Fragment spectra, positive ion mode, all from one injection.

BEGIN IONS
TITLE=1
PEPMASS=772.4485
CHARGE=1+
67.0551 933 C5H7+
79.0550 860 C6H7+
81.0343 784 C5H5O+
81.0707 999 C6H9+
91.0549 870 C7H7+
93.0705 717 C7H9+
105.0704 571 C8H9+
107.0861 539 C8H11+
119.0859 482 C9H11+
267.1593 640 C15H23O4+
291.1954 913 C18H27O3+
365.2321 628 C21H33O5+
557.3481 861
575.3584 930 C33H51O8+
END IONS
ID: C39H66NO14+; most likely C39H62O14 as [M+NH4]+. No structure assigned. Energy setting: 27.5.

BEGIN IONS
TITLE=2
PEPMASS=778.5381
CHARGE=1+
60.0816 67 C3H10N+
86.0971 330 C5H12N+
125.0001 226 C2H6O4P+
184.0734 999 C5H15NO4P+
END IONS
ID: Fragments are those of a phosphatidylcholine. Mass fits PC 36:6, C44H76NO8P, as [M+H]+. Energy setting: 27.5.

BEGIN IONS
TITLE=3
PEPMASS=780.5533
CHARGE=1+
60.0817 69 C3H10N+
71.0738 41
86.0971 343 C5H12N+
125.0001 239 C2H6O4P+
184.0735 999 C5H15NO4P+
END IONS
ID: Level 3: PC 36:5 | C44H78NO8P | [M+H]+. Energy setting: 27.5.

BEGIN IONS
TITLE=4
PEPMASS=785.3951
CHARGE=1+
61.0293 190 C2H5O2+
67.0551 213 C5H7+
79.0550 188 C6H7+
81.0706 209 C6H9+
85.0291 210 C4H5O2+
91.0549 261 C7H7+
105.0704 192 C8H9+
129.0703 205 C10H9+
131.0858 230 C10H11+
143.0858 177 C11H11+
351.2322 191 C24H31O2+
369.2429 196 C24H33O3+
443.2797 999 C27H39O5+
461.2903 662 C27H41O6+
END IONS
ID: Composition C39H61O16+; not identified further. Energy setting: 27.5.

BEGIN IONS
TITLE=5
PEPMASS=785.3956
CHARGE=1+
61.0293 196 C2H5O2+
67.0551 217 C5H7+
79.0550 200 C6H7+
81.0706 213 C6H9+
85.0291 227 C4H5O2+
91.0548 238 C7H7+
93.0705 177 C7H9+
105.0703 183 C8H9+
129.0702 171 C10H9+
131.0856 206 C10H11+
351.2319 234 C24H31O2+
369.2429 179 C24H33O3+
443.2794 999 C27H39O5+
461.2900 660 C27H41O6+
END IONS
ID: Composition C39H61O16+; not identified further. Energy setting: 27.5.

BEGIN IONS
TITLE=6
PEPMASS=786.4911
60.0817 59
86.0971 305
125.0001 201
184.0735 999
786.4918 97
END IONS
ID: Unassigned. Energy setting: 27.5.

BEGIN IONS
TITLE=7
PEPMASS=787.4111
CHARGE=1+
67.0551 216 C5H7+
79.0550 179 C6H7+
81.0706 218 C6H9+
91.0549 235 C7H7+
93.0704 202 C7H9+
95.0860 126 C7H11+
105.0703 259 C8H9+
117.0703 133 C9H9+
119.0859 149 C9H11+
131.0858 226 C10H11+
145.1013 131 C11H13+
389.2686 129 C24H37O4+
445.2951 999 C27H41O5+
463.3057 704 C27H43O6+
END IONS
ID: C39H63O16+; most likely C39H62O16 as [M+H]+. No structure assigned. Energy setting: 27.5.

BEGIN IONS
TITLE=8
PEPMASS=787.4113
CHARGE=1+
67.0551 176 C5H7+
79.0550 136 C6H7+
81.0706 177 C6H9+
91.0548 174 C7H7+
93.0705 148 C7H9+
95.0861 119 C7H11+
105.0704 163 C8H9+
117.0702 107 C9H9+
119.0859 121 C9H11+
131.0858 146 C10H11+
133.1013 86 C10H13+
145.1013 114 C11H13+
445.2952 999 C27H41O5+
463.3056 277 C27H43O6+
END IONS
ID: C39H63O16+; most likely C39H62O16 as [M+H]+. No structure assigned. Class: Steroids and steroid derivatives. Energy setting: 27.5.

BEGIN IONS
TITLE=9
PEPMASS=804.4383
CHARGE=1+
67.0551 142 C5H7+
79.0549 115 C6H7+
81.0706 152 C6H9+
91.0548 160 C7H7+
93.0705 125 C7H9+
95.0861 88 C7H11+
105.0704 142 C8H9+
107.0859 78 C8H11+
119.0859 100 C9H11+
131.0857 114 C10H11+
145.1013 83 C11H13+
445.2950 999 C27H41O5+
463.3058 244 C27H43O6+
642.3279 135 C32H50O13+•
END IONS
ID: C39H66NO16+; most likely C39H62O16 as [M+NH4]+. No structure assigned. Energy setting: 27.5.

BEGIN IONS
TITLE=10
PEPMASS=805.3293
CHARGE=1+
166.0864 146 C9H12NO2+
172.0394 248
190.0500 189 C10H8NO3+
204.0658 440 C11H10NO3+
269.1292 170 C16H17N2O2+
325.1189 190 C18H17N2O4+
357.1458 237 C19H21N2O5+
398.1501 194 C24H20N3O3+
399.1581 279
416.1595 161
458.1722 287 C26H24N3O5+
611.2503 999
643.2751 254
773.3019 384 C40H45N4O12+ loss of CH4O
END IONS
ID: Tentative: Ep-PxB-5 (C41H48N4O13, [M+H]+), C=CC1=C(C)C(=Cc2[nH]c(C3c4[nH]c(Cc5[nH]c(C=O)c(C)c5CCOC5OC(CO)C(O)C(O)C5O)c(C)c4C(=O)C3C(=O)OC)c(CCC(=O)O)c2C)NC1=O, or a close isomer. Energy setting: 27.5.

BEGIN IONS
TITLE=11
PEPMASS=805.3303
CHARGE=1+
166.0865 147 C9H12NO2+
250.1102 116 C16H14N2O+•
263.1182 250 C17H15N2O+
279.1129 218 C17H15N2O2+
291.1129 128 C18H15N2O2+
309.1235 116 C18H17N2O3+
337.1185 327 C19H17N2O4+
355.1292 116 C19H19N2O5+
357.1449 226 C19H21N2O5+
367.1292 133 C20H19N2O5+
369.1447 160 C20H21N2O5+
520.2087 337 C28H30N3O7+
522.2241 999 C28H32N3O7+
684.2766 201 C34H42N3O12+
END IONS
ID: C41H49N4O13+; most likely C41H48N4O13 as [M+H]+. No structure assigned. Class: Tetrapyrroles and derivatives. Energy setting: 27.5.

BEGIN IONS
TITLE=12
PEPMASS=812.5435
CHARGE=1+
60.0817 57 C3H10N+
86.0971 309 C5H12N+
125.0001 198 C2H6O4P+
184.0735 999 C5H15NO4P+
812.5436 70 C44H79NO10P+ (precursor)
END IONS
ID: Composition C44H79NO10P+; not identified further. Energy setting: 27.5.

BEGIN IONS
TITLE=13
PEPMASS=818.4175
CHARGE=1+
67.0551 114 C5H7+
79.0550 106 C6H7+
81.0706 100 C6H9+
91.0549 109 C7H7+
97.1018 148 C7H13+
105.0704 88 C8H9+
117.0703 183 C9H9+
125.0964 136 C8H13O+
131.0858 116 C10H11+
215.1434 195 C15H19O+
227.1277 114 C12H19O4+
441.2640 396 C27H37O5+
459.2745 999 C27H39O6+
477.2855 120 C27H41O7+
END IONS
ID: C39H64NO17+; most likely C39H60O17 as [M+NH4]+. No structure assigned. Energy setting: 27.5.

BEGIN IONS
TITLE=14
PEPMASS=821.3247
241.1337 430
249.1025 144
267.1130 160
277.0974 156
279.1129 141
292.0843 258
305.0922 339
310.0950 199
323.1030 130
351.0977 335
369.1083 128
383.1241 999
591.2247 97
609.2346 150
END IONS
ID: No annotation. Energy setting: 27.5.

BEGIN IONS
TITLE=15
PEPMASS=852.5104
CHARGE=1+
67.0551 202 C5H7+
69.0707 247 C5H9+
79.0550 182 C6H7+
81.0706 169 C6H9+
91.0549 137 C7H7+
93.0705 134 C7H9+
97.1017 114 C7H13+
105.0704 116 C8H9+
119.0859 107 C9H11+
223.1331 173 C13H19O3+
273.1850 138 C18H25O2+
291.1955 999 C18H27O3+
365.2325 518 C21H33O5+
655.4206 489 C39H59O8+
END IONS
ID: C45H74NO14+; most likely C45H70O14 as [M+NH4]+. No structure assigned. Energy setting: 27.5.

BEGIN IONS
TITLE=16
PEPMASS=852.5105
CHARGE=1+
67.0551 428 C5H7+
69.0708 260 C5H9+
79.0550 353 C6H7+
81.0706 420 C6H9+
91.0549 396 C7H7+
93.0705 309 C7H9+
105.0704 313 C8H9+
109.1016 300 C8H13+
133.1014 341 C10H13+
253.1436 539 C14H21O4+
273.1853 383 C18H25O2+
291.1956 999 C18H27O3+
365.2325 540 C21H33O5+
655.4206 441 C39H59O8+
END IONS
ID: C45H74NO14+; most likely C45H70O14 as [M+NH4]+. No structure assigned. Energy setting: 27.5.

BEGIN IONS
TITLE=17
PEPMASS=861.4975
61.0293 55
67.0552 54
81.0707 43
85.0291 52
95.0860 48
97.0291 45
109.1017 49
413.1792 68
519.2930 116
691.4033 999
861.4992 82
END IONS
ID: Unassigned. Energy setting: 27.5.

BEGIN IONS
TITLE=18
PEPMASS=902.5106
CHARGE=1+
67.0551 489 C5H7+
79.0549 393 C6H7+
81.0706 504 C6H9+
93.0704 527 C7H9+
95.0861 519 C7H11+
107.0859 330 C8H11+
135.1169 377 C10H15+
145.1012 246 C11H13+
163.1119 400 C11H15O+
227.1277 390 C12H19O4+
283.1540 444 C15H23O5+
335.2580 999 C21H35O3+
543.3683 841 C33H51O6+
705.4203 335 C39H61O11+
END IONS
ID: C45H76NO17+; most likely C45H72O17 as [M+NH4]+. No structure assigned. Energy setting: 27.5.

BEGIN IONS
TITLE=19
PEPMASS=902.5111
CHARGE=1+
67.0551 612 C5H7+
79.0550 517 C6H7+
81.0706 622 C6H9+
93.0705 685 C7H9+
95.0861 663 C7H11+
107.0860 420 C8H11+
135.1170 558 C10H15+
145.1013 381 C11H13+
163.1119 575 C11H15O+
227.1279 658 C12H19O4+
283.1541 955 C15H23O5+
335.2581 999 C21H35O3+
543.3684 930 C33H51O6+
705.4208 369 C39H61O11+
END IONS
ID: C45H76NO17+; most likely C45H72O17 as [M+NH4]+. No structure assigned. Energy setting: 27.5.

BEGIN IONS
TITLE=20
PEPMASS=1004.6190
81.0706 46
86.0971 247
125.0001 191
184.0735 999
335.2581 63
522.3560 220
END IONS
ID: No confident match or formula. Energy setting: 27.5.

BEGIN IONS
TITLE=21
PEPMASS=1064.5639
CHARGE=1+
79.0549 230 C6H7+
81.0706 363 C6H9+
91.0548 240 C7H7+
93.0705 288 C7H9+
95.0861 262 C7H11+
105.0704 195 C8H9+
107.0860 163 C8H11+
119.0859 167 C9H11+
131.0858 166 C10H11+
335.2584 324 C21H35O3+
427.1968 263 C21H31O9+
529.3892 627
687.4104 543 C39H59O10+
705.4208 999 C39H61O11+
END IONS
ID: C51H86NO22+; most likely C51H82O22 as [M+NH4]+. No structure assigned. Energy setting: 27.5.

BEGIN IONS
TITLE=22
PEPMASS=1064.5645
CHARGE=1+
79.0549 279 C6H7+
81.0706 400 C6H9+
91.0548 325 C7H7+
93.0705 381 C7H9+
95.0861 287 C7H11+
105.0704 255 C8H9+
107.0860 192 C8H11+
119.0859 213 C9H11+
131.0858 217 C10H11+
335.2584 228 C21H35O3+
427.1967 575 C21H31O9+
529.3893 661
687.4105 537 C39H59O10+
705.4214 999 C39H61O11+
END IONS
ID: C51H86NO22+; most likely C51H82O22 as [M+NH4]+. No structure assigned. Energy setting: 27.5.

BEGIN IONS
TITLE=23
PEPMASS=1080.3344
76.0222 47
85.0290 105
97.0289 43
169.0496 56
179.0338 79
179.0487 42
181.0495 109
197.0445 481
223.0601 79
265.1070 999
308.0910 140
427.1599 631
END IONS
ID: No confident match or formula. Energy setting: 27.5.

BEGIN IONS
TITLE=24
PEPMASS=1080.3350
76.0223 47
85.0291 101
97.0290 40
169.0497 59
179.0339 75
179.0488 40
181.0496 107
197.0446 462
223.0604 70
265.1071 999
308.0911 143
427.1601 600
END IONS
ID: Not annotated. Energy setting: 27.5.

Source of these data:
Study organism: Pleuropterus multiflorus
Acquired on: Q Exactive
Study: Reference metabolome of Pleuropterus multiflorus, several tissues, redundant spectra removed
